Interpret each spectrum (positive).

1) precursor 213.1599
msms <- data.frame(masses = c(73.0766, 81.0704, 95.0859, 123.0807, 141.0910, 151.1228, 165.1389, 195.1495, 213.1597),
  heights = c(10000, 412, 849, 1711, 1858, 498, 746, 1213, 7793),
  ann = c("C3H9N2+", "C6H9+", "C7H11+", "C8H11O+ loss of C3H10N2O", "C8H13O2+ loss of C3H8N2", "C9H15N2+ loss of C2H6O2", "C10H17N2+ loss of CH4O2", "C11H19N2O+ loss of H2O", "C11H21N2O2+ (precursor)"))
What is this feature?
The ion is C11H21N2O2+. (p = 0.99). Eluted at 2.9 min.

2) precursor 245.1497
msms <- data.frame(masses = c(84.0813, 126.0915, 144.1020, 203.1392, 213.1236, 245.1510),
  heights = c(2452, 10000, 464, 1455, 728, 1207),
  ann = c("C5H10N+", "C7H12NO+", "C7H14NO2+", "C9H19N2O3+ loss of C2H2O", "C10H17N2O3+ loss of CH4O", "C11H21N2O4+ (precursor)"))
Annotation?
Likely formula C11H20N2O4 ([M+H]+, ion C11H21N2O4+). (p = 0.89). Eluted at 2.9 min.
Chance of each structure for C11H20N2O4 [M+H]+: methyl (2S)-2,6-diacetamidohexanoate, COC(=O)C(CCCCNC(C)=O)NC(C)=O (in silico), p=15% | something else, p=85%

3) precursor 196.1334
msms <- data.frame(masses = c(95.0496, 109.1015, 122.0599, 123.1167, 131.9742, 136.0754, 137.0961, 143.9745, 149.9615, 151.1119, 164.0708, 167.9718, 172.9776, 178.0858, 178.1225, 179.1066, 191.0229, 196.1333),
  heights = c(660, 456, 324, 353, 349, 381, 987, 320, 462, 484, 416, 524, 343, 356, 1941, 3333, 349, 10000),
  ann = c("C6H7O+", "C8H13+ loss of C3H5NO2", "C7H8NO+ loss of C4H10O", "C9H15+ loss of C2H3NO2", NA, "C8H10NO+ loss of C3H8O", "C9H13O+ loss of C2H5NO", NA, NA, "C10H15O+ loss of CH3NO", NA, NA, NA, NA, "C11H16NO+ loss of H2O", "C11H15O2+ loss of NH3", NA, "C11H18NO2+ (precursor)"))
Identity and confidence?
The ion is C11H18NO2+. (p = 0.96). Eluted at 2.9 min.

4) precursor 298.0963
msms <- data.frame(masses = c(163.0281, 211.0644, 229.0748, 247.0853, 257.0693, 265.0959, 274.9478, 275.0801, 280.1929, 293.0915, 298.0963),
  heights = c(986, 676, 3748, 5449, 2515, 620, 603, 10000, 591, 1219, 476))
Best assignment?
No confident match or formula. Eluted at 2.8 min.

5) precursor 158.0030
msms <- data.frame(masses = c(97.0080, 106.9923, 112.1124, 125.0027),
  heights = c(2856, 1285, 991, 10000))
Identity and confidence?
Not annotated. Eluted at 2.6 min.

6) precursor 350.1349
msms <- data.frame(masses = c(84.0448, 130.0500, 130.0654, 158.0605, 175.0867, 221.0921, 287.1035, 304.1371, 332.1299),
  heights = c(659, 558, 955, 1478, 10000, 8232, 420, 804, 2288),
  ann = c("C4H6NO+", "C5H8NO3+", "C9H8N+", "C10H8NO+", "C10H11N2O+", "C11H13N2O3+", "C15H15N2O4+ loss of CH5NO2", NA, NA))
Best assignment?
Likely formula C16H19N3O6 ([M+H]+, ion C16H20N3O6+). (p = 0.98). Eluted at 2.9 min.
Chance of each structure for C16H19N3O6 [M+H]+: NC(CCC(=O)NC(CC1C(O)=Nc2ccccc21)C(=O)O)C(=O)O (in silico), p=12% | NC(CCC(=O)NC(Cc1c[nH]c2ccc(O)cc12)C(=O)O)C(=O)O, p=4% | something else, p=84%

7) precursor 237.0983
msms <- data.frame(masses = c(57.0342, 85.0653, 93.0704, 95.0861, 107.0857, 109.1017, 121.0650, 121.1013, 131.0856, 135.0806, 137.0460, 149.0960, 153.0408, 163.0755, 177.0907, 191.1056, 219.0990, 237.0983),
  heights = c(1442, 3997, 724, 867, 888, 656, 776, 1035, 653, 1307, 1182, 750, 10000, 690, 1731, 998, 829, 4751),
  ann = c("C3H5O+", "C5H9O+", "C7H9+", "C7H11+", "C8H11+", "C8H13+", "C8H9O+", NA, NA, NA, "C5H5N4O+", NA, "C5H5N4O2+ loss of C5H8O", NA, "C9H11N3O+•", NA, NA, "C10H13N4O3+ (precursor)"))
What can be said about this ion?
Ion formula probably C10H13N4O3+. (p = 0.65). Eluted at 3.1 min.

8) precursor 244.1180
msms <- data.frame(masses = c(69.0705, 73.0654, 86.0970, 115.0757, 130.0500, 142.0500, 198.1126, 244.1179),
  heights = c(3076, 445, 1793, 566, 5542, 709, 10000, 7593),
  ann = c("C5H9+", "C4H9O+", "C5H12N+", "C6H11O2+", "C5H8NO3+", "C6H8NO3+", "C10H16NO3+ loss of CH2O2", "C11H18NO5+ (precursor)"))
Which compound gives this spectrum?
Likely formula C11H17NO5 ([M+H]+, ion C11H18NO5+). (p = 0.73). Eluted at 2.5 min.

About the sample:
Source given for the study: environmental samples
Study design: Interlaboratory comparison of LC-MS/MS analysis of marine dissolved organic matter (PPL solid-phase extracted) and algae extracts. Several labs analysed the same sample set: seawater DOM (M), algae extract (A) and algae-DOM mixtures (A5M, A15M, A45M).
Material: algae extract
Method: laboratory 7
Extract: PPL solid-phase extraction
Study: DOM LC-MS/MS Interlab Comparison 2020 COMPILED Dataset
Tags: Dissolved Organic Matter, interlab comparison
